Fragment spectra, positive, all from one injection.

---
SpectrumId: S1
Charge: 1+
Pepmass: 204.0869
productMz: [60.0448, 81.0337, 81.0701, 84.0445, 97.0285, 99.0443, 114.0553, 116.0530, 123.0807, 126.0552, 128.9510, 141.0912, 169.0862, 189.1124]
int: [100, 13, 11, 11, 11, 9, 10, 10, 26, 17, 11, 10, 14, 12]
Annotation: The ion is C8H14NO5+. Eluted at 0.2 min.
Assigned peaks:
- 60.0448: C2H6NO+
- 81.0337: C5H5O+
- 81.0701: C6H9+
- 84.0445: C4H6NO+
- 97.0285: C5H5O2+
- 99.0443: C5H7O2+
- 114.0553: C5H8NO2+
- 126.0552: C6H8NO2+

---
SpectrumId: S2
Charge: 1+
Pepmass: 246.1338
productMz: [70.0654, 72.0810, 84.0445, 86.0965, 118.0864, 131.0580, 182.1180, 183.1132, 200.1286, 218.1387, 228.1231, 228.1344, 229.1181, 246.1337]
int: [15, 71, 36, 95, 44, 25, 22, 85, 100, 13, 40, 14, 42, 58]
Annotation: The ion is C11H20NO5+. Likely class: Carboxylic acids and derivatives. Eluted at 0.4 min.
Assigned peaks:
- 70.0654: C4H8N+
- 72.0810: C4H10N+
- 84.0445: C4H6NO+
- 86.0965: C5H12N+
- 118.0864: C5H12NO2+
- 182.1180: C10H16NO2+
- 200.1286: C10H18NO3+
- 218.1387: C10H20NO4+
- 228.1231: C11H18NO4+
- 246.1337: C11H20NO5+ precursor

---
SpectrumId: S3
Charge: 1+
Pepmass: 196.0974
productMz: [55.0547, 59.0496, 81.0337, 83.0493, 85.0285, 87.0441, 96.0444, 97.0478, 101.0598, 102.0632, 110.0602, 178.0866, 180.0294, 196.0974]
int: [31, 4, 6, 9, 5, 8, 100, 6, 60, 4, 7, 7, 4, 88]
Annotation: The ion is C10H14NO3+. Eluted at 0.5 min.
Structure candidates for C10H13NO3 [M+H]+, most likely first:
- 14% 5-(4-oxo-1-pyridinyl)pentanoic acid, O=C(O)CCCCn1ccc(=O)cc1
- 3% O=C([O-])CCCC[n+]1cccc(O)c1 (in silico)
- 83% not listed
Assigned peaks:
- 55.0547: C4H7+
- 59.0496: C3H7O+
- 81.0337: C5H5O+
- 83.0493: C5H7O+
- 85.0285: C4H5O2+
- 87.0441: C4H7O2+
- 96.0444: C5H6NO+
- 101.0598: C5H9O2+
- 110.0602: C6H8NO+
- 178.0866: C10H12NO2+
- 196.0974: C10H14NO3+ precursor

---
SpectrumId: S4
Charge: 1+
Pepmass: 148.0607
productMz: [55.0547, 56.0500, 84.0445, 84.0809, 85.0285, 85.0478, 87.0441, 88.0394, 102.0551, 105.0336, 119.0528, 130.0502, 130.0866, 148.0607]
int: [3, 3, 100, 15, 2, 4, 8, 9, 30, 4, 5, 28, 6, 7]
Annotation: Putatively glutamic acid (C5H9NO4, [M+H]+): NC(CCC(=O)O)C(=O)O. Eluted at 0.5 min.
Assigned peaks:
- 56.0500: C3H6N+
- 84.0445: C4H6NO+
- 85.0285: C4H5O2+
- 102.0551: C4H8NO2+
- 130.0502: C5H8NO3+
- 148.0607: C5H10NO4+ precursor

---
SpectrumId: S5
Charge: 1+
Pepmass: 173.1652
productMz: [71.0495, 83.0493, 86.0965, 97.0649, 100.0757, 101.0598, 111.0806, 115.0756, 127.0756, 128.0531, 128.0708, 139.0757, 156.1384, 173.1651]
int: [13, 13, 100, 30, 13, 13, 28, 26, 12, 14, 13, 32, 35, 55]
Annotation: Likely formula C9H20N2O ([M+H]+, ion C9H21N2O+). Eluted at 0.5 min.
Assigned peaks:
- 71.0495: C4H7O+
- 83.0493: C5H7O+
- 86.0965: C5H12N+
- 100.0757: C5H10NO+
- 156.1384: C9H18NO+
- 173.1651: C9H21N2O+ precursor

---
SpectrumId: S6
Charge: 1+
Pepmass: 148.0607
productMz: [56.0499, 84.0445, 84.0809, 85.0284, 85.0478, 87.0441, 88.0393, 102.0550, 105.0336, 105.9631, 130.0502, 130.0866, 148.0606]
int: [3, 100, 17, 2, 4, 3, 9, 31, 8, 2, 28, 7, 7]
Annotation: [M+H]+ of glutamic acid (C5H9NO4); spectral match. NC(CCC(=O)O)C(=O)O. Eluted at 0.6 min.
Assigned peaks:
- 56.0499: C3H6N+
- 84.0445: C4H6NO+
- 85.0284: C4H5O2+
- 102.0550: C4H8NO2+
- 130.0502: C5H8NO3+
- 148.0606: C5H10NO4+ precursor

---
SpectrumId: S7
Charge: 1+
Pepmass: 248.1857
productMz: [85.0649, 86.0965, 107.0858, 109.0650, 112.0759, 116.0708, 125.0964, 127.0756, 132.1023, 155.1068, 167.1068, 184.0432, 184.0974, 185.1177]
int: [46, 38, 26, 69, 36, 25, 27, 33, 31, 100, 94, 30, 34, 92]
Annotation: The ion is C12H26NO4+. Eluted at 0.7 min.
Assigned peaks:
- 85.0649: C5H9O+
- 107.0858: C8H11+
- 109.0650: C7H9O+
- 125.0964: C8H13O+
- 127.0756: C7H11O2+
- 155.1068: C9H15O2+
- 167.1068: C10H15O2+
- 185.1177: C10H17O3+

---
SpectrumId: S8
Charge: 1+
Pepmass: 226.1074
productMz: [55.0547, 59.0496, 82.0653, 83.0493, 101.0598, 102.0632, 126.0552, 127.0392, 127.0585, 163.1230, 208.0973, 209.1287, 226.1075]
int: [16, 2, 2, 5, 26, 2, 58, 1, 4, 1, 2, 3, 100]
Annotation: The ion is C11H16NO4+. Eluted at 0.7 min.
Assigned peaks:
- 55.0547: C4H7+
- 83.0493: C5H7O+
- 101.0598: C5H9O2+
- 126.0552: C6H8NO2+
- 226.1075: C11H16NO4+ precursor

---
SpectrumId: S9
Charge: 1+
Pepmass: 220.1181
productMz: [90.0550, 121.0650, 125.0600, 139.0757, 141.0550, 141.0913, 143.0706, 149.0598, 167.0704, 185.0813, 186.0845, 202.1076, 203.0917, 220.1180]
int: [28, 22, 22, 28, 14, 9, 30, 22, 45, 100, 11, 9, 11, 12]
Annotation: The ion is C9H18NO5+. Eluted at 0.8 min.
Assigned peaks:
- 121.0650: C8H9O+
- 125.0600: C7H9O2+
- 139.0757: C8H11O2+
- 141.0550: C7H9O3+
- 141.0913: C8H13O2+
- 143.0706: C7H11O3+
- 149.0598: C9H9O2+
- 167.0704: C9H11O3+
- 185.0813: C9H13O4+
- 202.1076: C9H16NO4+
- 203.0917: C9H15O5+
- 220.1180: C9H18NO5+ precursor

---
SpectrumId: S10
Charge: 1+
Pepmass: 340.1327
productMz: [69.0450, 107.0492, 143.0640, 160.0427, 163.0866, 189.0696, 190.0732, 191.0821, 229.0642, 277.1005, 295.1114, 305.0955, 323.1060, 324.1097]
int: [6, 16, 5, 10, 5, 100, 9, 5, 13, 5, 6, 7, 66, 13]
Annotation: The ion is C15H22N3O4S+. Likely class: Carboxylic acids and derivatives. Eluted at 0.8 min.
Assigned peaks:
- 69.0450: C3H5N2+
- 107.0492: C7H7O+
- 143.0640: C6H11N2S+
- 160.0427: C6H10NO2S+
- 163.0866: C9H11N2O+
- 189.0696: C7H13N2O2S+
- 191.0821: C10H11N2O2+
- 229.0642: C9H13N2O3S+
- 277.1005: C14H17N2O2S+
- 295.1114: C14H19N2O3S+
- 305.0955: C15H17N2O3S+
- 323.1060: C15H19N2O4S+

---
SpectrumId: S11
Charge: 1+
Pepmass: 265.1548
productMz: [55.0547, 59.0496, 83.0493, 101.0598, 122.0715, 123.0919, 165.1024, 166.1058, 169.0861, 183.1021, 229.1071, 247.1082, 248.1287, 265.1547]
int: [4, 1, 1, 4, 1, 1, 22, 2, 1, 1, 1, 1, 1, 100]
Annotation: The ion is C14H21N2O3+. Eluted at 0.8 min.
Assigned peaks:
- 55.0547: C4H7+
- 83.0493: C5H7O+
- 101.0598: C5H9O2+
- 165.1024: C9H13N2O+
- 169.0861: C9H13O3+
- 183.1021: C10H15O3+
- 248.1287: C14H18NO3+
- 265.1547: C14H21N2O3+ precursor

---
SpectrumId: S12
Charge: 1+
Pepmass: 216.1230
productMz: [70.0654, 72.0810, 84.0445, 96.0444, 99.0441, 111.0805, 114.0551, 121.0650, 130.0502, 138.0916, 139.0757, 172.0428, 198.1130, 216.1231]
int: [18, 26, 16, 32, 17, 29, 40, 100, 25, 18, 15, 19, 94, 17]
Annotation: The ion is C10H18NO4+. Eluted at 0.9 min.
Assigned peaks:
- 70.0654: C4H8N+
- 72.0810: C4H10N+
- 84.0445: C4H6NO+
- 96.0444: C5H6NO+
- 99.0441: C5H7O2+
- 111.0805: C7H11O+
- 114.0551: C5H8NO2+
- 121.0650: C8H9O+
- 130.0502: C5H8NO3+
- 138.0916: C8H12NO+
- 139.0757: C8H11O2+
- 198.1130: C10H16NO3+
- 216.1231: C10H18NO4+ precursor

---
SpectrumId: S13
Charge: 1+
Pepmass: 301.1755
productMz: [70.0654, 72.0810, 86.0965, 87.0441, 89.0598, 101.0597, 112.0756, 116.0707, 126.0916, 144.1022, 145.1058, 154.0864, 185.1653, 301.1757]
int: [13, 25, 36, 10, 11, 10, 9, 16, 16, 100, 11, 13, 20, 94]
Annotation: Likely formula C14H24N2O5 ([M+H]+, ion C14H25N2O5+). Likely class: Carboxylic acids and derivatives. Eluted at 0.9 min.
Assigned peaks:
- 70.0654: C4H8N+
- 72.0810: C4H10N+
- 86.0965: C5H12N+
- 87.0441: C4H7O2+
- 89.0598: C4H9O2+
- 101.0597: C5H9O2+
- 112.0756: C6H10NO+
- 116.0707: C5H10NO2+
- 126.0916: C7H12NO+
- 144.1022: C7H14NO2+
- 154.0864: C8H12NO2+
- 185.1653: C10H21N2O+
- 301.1757: C14H25N2O5+ precursor

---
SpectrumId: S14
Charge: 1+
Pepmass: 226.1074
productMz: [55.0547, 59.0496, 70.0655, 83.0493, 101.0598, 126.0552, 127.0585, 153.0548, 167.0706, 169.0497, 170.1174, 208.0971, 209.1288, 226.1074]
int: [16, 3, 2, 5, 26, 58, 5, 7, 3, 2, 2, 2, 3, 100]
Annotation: Likely formula C11H15NO4 ([M+H]+, ion C11H16NO4+). Eluted at 0.9 min.
Structure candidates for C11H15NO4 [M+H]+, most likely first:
- 17% 5-(3-hydroxy-2-methyl-4-oxo-1-pyridinyl)pentanoic acid, Cc1c(O)c(=O)ccn1CCCCC(=O)O
- 6% Cc1cc(O)cc(=O)n1CCCCC(=O)O (in silico)
- 77% not listed
Assigned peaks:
- 55.0547: C4H7+
- 59.0496: C3H7O+
- 83.0493: C5H7O+
- 101.0598: C5H9O2+
- 126.0552: C6H8NO2+
- 153.0548: C8H9O3+
- 167.0706: C9H11O3+
- 169.0497: C8H9O4+
- 226.1074: C11H16NO4+ precursor

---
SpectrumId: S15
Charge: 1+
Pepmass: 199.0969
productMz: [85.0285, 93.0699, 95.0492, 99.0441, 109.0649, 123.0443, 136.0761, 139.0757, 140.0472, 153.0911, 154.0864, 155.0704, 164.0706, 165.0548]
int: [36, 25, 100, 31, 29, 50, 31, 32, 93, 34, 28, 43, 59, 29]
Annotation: Likely formula C10H14O4 ([M+H]+, ion C10H15O4+). Eluted at 0.9 min.
Assigned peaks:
- 85.0285: C4H5O2+
- 93.0699: C7H9+
- 95.0492: C6H7O+
- 99.0441: C5H7O2+
- 109.0649: C7H9O+
- 123.0443: C7H7O2+
- 139.0757: C8H11O2+
- 140.0472: C7H8O3+•
- 153.0911: C9H13O2+
- 155.0704: C8H11O3+
- 165.0548: C9H9O3+

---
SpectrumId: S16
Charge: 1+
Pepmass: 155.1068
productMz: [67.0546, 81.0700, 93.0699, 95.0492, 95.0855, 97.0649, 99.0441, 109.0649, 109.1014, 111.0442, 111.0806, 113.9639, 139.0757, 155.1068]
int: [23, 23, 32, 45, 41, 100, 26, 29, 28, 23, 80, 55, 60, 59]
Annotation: The ion is C9H15O2+. Eluted at 1.0 min.
Assigned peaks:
- 67.0546: C5H7+
- 81.0700: C6H9+
- 93.0699: C7H9+
- 95.0492: C6H7O+
- 95.0855: C7H11+
- 97.0649: C6H9O+
- 99.0441: C5H7O2+
- 109.0649: C7H9O+
- 109.1014: C8H13+
- 111.0442: C6H7O2+
- 111.0806: C7H11O+
- 139.0757: C8H11O2+
- 155.1068: C9H15O2+ precursor

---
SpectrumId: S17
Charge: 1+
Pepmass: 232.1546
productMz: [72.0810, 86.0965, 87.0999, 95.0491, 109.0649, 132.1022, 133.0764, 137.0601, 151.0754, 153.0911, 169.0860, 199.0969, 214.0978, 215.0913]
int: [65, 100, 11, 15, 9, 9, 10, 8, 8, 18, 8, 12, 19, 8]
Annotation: The ion is C11H22NO4+. Eluted at 1.0 min.
Assigned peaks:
- 72.0810: C4H10N+
- 86.0965: C5H12N+
- 95.0491: C6H7O+
- 109.0649: C7H9O+
- 132.1022: C6H14NO2+
- 137.0601: C8H9O2+
- 151.0754: C9H11O2+
- 153.0911: C9H13O2+
- 169.0860: C9H13O3+

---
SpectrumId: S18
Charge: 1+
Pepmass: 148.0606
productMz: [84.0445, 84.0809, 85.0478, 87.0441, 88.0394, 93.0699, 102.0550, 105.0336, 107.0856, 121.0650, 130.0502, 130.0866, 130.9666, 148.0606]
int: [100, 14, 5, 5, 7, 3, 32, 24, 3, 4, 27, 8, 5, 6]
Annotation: [M+H]+ of C5H9NO4. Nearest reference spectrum glutamic acid, NC(CCC(=O)O)C(=O)O; the fit is partial, so an isomer is as likely. Compound class: Organic acids and derivatives > Carboxylic acids and derivatives. Eluted at 1.0 min.
Assigned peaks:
- 84.0445: C4H6NO+
- 102.0550: C4H8NO2+
- 130.0502: C5H8NO3+
- 148.0606: C5H10NO4+ precursor

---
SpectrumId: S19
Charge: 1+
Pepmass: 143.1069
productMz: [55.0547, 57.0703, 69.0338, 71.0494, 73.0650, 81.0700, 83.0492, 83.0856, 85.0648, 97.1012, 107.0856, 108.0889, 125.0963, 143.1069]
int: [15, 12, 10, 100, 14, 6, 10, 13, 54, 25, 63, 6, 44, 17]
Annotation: The ion is C8H15O2+. Eluted at 1.0 min.
Assigned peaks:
- 55.0547: C4H7+
- 57.0703: C4H9+
- 69.0338: C4H5O+
- 71.0494: C4H7O+
- 73.0650: C4H9O+
- 81.0700: C6H9+
- 83.0492: C5H7O+
- 83.0856: C6H11+
- 85.0648: C5H9O+
- 97.1012: C7H13+
- 107.0856: C8H11+
- 125.0963: C8H13O+
- 143.1069: C8H15O2+ precursor

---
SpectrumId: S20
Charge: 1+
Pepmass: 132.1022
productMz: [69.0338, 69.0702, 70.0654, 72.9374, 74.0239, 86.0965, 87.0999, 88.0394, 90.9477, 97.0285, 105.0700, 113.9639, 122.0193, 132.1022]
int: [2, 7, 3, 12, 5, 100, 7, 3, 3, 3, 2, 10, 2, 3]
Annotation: Likely formula C6H13NO2 ([M+H]+, ion C6H14NO2+). Eluted at 1.1 min.
Structure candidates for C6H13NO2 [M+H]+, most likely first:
- 22% Leucine, CC(C)CC(N)C(=O)O
- 12% Isoleucine, CCC(C)C(N)C(=O)O
- 5% Norleucine, CCCCC(N)C(=O)O
- 61% not listed
Assigned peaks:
- 69.0702: C5H9+
- 74.0239: C2H4NO2+
- 86.0965: C5H12N+
- 132.1022: C6H14NO2+ precursor

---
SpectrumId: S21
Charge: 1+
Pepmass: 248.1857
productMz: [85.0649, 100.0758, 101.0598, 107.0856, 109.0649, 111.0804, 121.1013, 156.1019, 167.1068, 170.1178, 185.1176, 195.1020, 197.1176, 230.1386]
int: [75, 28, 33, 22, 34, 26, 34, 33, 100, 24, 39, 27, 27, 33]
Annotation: The ion is C12H26NO4+. Eluted at 1.1 min.
Assigned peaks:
- 85.0649: C5H9O+
- 101.0598: C5H9O2+
- 107.0856: C8H11+
- 109.0649: C7H9O+
- 111.0804: C7H11O+
- 121.1013: C9H13+
- 167.1068: C10H15O2+
- 170.1178: C9H16NO2+
- 185.1176: C10H17O3+

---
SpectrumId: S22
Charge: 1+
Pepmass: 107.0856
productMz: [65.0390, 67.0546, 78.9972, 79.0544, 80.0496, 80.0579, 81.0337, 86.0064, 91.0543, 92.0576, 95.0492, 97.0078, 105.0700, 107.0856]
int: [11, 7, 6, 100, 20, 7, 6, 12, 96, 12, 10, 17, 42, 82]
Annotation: The ion is C8H11+. Eluted at 1.1 min.
Assigned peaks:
- 65.0390: C5H5+
- 67.0546: C5H7+
- 79.0544: C6H7+
- 91.0543: C7H7+
- 107.0856: C8H11+ precursor

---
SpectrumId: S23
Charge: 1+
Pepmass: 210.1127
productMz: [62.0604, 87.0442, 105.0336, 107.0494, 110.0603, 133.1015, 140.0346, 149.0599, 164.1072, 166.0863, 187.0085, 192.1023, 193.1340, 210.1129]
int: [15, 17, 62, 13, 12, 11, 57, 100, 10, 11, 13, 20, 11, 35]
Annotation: The ion is C11H16NO3+. Eluted at 1.2 min.
Structure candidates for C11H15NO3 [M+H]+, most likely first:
- 10% N,N-bis(2-hydroxyethyl)benzamide, O=C(c1ccccc1)N(CCO)CCO
- 90% not listed
Assigned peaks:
- 62.0604: C2H8NO+
- 87.0442: C4H7O2+
- 105.0336: C7H5O+
- 107.0494: C7H7O+
- 110.0603: C6H8NO+
- 133.1015: C10H13+
- 140.0346: C6H6NO3+
- 149.0599: C9H9O2+
- 164.1072: C10H14NO+
- 166.0863: C9H12NO2+
- 192.1023: C11H14NO2+
- 210.1129: C11H16NO3+ precursor

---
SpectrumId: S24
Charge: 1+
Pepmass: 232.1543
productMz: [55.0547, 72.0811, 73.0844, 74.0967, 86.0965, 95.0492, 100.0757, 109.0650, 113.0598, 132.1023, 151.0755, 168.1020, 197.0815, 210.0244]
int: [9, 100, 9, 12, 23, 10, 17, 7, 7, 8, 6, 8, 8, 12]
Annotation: The ion is C11H22NO4+. Likely class: Carboxylic acids and derivatives. Eluted at 1.2 min.
Assigned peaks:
- 55.0547: C4H7+
- 72.0811: C4H10N+
- 74.0967: C4H12N+
- 86.0965: C5H12N+
- 95.0492: C6H7O+
- 100.0757: C5H10NO+
- 109.0650: C7H9O+
- 113.0598: C6H9O2+
- 132.1023: C6H14NO2+
- 151.0755: C9H11O2+
- 168.1020: C9H14NO2+

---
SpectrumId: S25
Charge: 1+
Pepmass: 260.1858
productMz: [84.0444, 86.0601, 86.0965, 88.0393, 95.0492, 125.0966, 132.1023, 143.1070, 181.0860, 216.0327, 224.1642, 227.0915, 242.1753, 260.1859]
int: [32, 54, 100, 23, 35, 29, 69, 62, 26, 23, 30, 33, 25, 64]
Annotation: The ion is C13H26NO4+. Likely class: Carboxylic acids and derivatives. Eluted at 1.2 min.
Assigned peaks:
- 84.0444: C4H6NO+
- 86.0601: C4H8NO+
- 86.0965: C5H12N+
- 88.0393: C3H6NO2+
- 95.0492: C6H7O+
- 125.0966: C8H13O+
- 132.1023: C6H14NO2+
- 143.1070: C8H15O2+
- 224.1642: C13H22NO2+
- 242.1753: C13H24NO3+
- 260.1859: C13H26NO4+ precursor

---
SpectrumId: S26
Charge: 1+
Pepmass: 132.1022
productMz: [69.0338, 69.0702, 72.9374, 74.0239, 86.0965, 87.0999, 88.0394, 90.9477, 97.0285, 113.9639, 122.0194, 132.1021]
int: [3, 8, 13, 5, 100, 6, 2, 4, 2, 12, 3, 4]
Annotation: Likely formula C6H13NO2 ([M+H]+, ion C6H14NO2+). Eluted at 1.2 min.
Structure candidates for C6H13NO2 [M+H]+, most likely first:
- 22% Leucine, CC(C)CC(N)C(=O)O
- 12% Isoleucine, CCC(C)C(N)C(=O)O
- 5% Norleucine, CCCCC(N)C(=O)O
- 61% not listed
Assigned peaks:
- 69.0702: C5H9+
- 74.0239: C2H4NO2+
- 86.0965: C5H12N+
- 132.1021: C6H14NO2+ precursor

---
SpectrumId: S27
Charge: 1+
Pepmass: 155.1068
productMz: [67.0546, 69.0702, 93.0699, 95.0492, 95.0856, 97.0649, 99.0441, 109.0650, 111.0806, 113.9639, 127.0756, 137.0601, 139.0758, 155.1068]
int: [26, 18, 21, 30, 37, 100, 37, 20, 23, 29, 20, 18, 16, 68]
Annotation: The ion is C9H15O2+. Eluted at 1.3 min.
Assigned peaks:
- 67.0546: C5H7+
- 69.0702: C5H9+
- 93.0699: C7H9+
- 95.0492: C6H7O+
- 95.0856: C7H11+
- 97.0649: C6H9O+
- 99.0441: C5H7O2+
- 109.0650: C7H9O+
- 111.0806: C7H11O+
- 127.0756: C7H11O2+
- 139.0758: C8H11O2+
- 155.1068: C9H15O2+ precursor

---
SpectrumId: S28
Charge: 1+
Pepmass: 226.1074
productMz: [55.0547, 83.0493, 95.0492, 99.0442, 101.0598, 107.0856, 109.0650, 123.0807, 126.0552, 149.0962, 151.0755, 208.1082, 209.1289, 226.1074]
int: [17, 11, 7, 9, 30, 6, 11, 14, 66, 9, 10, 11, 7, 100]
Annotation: Likely formula C11H15NO4 ([M+H]+, ion C11H16NO4+). Eluted at 1.3 min.
Structure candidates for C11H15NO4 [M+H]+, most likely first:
- 17% 5-(3-hydroxy-2-methyl-4-oxo-1-pyridinyl)pentanoic acid, Cc1c(O)c(=O)ccn1CCCCC(=O)O
- 83% not listed
Assigned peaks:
- 55.0547: C4H7+
- 83.0493: C5H7O+
- 95.0492: C6H7O+
- 99.0442: C5H7O2+
- 101.0598: C5H9O2+
- 107.0856: C8H11+
- 109.0650: C7H9O+
- 123.0807: C8H11O+
- 126.0552: C6H8NO2+
- 149.0962: C10H13O+
- 151.0755: C9H11O2+
- 226.1074: C11H16NO4+ precursor

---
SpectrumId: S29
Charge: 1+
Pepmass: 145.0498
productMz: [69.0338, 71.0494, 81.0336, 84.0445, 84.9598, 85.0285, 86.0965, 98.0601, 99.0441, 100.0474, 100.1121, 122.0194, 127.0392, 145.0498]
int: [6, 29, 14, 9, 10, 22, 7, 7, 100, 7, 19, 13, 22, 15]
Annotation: The ion is C6H9O4+. Eluted at 1.3 min.
Assigned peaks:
- 69.0338: C4H5O+
- 71.0494: C4H7O+
- 81.0336: C5H5O+
- 85.0285: C4H5O2+
- 99.0441: C5H7O2+
- 127.0392: C6H7O3+
- 145.0498: C6H9O4+ precursor

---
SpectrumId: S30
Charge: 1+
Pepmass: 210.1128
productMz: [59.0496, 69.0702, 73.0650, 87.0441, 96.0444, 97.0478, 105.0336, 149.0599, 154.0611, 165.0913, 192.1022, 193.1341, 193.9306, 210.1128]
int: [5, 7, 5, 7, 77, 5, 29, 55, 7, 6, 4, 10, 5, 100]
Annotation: The ion is C11H16NO3+. Eluted at 1.3 min.
Structure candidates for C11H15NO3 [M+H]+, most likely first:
- 22% N,N-bis(2-hydroxyethyl)benzamide, O=C(c1ccccc1)N(CCO)CCO
- 78% not listed
Assigned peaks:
- 59.0496: C3H7O+
- 69.0702: C5H9+
- 73.0650: C4H9O+
- 87.0441: C4H7O2+
- 96.0444: C5H6NO+
- 105.0336: C7H5O+
- 149.0599: C9H9O2+
- 165.0913: C10H13O2+
- 192.1022: C11H14NO2+
- 210.1128: C11H16NO3+ precursor

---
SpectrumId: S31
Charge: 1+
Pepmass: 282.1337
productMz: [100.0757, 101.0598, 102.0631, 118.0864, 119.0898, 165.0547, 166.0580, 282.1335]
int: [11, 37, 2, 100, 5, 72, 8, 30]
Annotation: Ion formula probably C14H20NO5+. Eluted at 1.4 min.
Assigned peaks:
- 100.0757: C5H10NO+
- 101.0598: C5H9O2+
- 118.0864: C5H12NO2+
- 165.0547: C9H9O3+
- 282.1335: C14H20NO5+ precursor

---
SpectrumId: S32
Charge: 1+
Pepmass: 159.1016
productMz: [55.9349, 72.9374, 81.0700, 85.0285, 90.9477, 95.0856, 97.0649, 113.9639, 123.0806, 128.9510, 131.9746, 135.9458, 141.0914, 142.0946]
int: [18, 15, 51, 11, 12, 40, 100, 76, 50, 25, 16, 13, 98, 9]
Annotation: Likely formula C8H14O3 ([M+H]+, ion C8H15O3+). Eluted at 1.4 min.
Structure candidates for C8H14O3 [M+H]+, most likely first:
- 10% 3-(oxan-2-yl)propanoic acid, O=C(O)CCC1CCCCO1
- 90% not listed
Assigned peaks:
- 81.0700: C6H9+
- 85.0285: C4H5O2+
- 95.0856: C7H11+
- 97.0649: C6H9O+
- 123.0806: C8H11O+
- 141.0914: C8H13O2+

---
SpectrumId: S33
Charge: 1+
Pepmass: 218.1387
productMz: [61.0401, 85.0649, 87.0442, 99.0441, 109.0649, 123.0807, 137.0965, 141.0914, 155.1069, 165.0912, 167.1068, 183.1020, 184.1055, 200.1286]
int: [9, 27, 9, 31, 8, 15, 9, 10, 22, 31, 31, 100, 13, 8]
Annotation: The ion is C10H20NO4+. Eluted at 1.4 min.
Assigned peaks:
- 85.0649: C5H9O+
- 87.0442: C4H7O2+
- 99.0441: C5H7O2+
- 109.0649: C7H9O+
- 123.0807: C8H11O+
- 137.0965: C9H13O+
- 141.0914: C8H13O2+
- 155.1069: C9H15O2+
- 165.0912: C10H13O2+
- 183.1020: C10H15O3+
- 200.1286: C10H18NO3+

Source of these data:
Source: Homo sapiens
Acquired on: Q Exactive
Study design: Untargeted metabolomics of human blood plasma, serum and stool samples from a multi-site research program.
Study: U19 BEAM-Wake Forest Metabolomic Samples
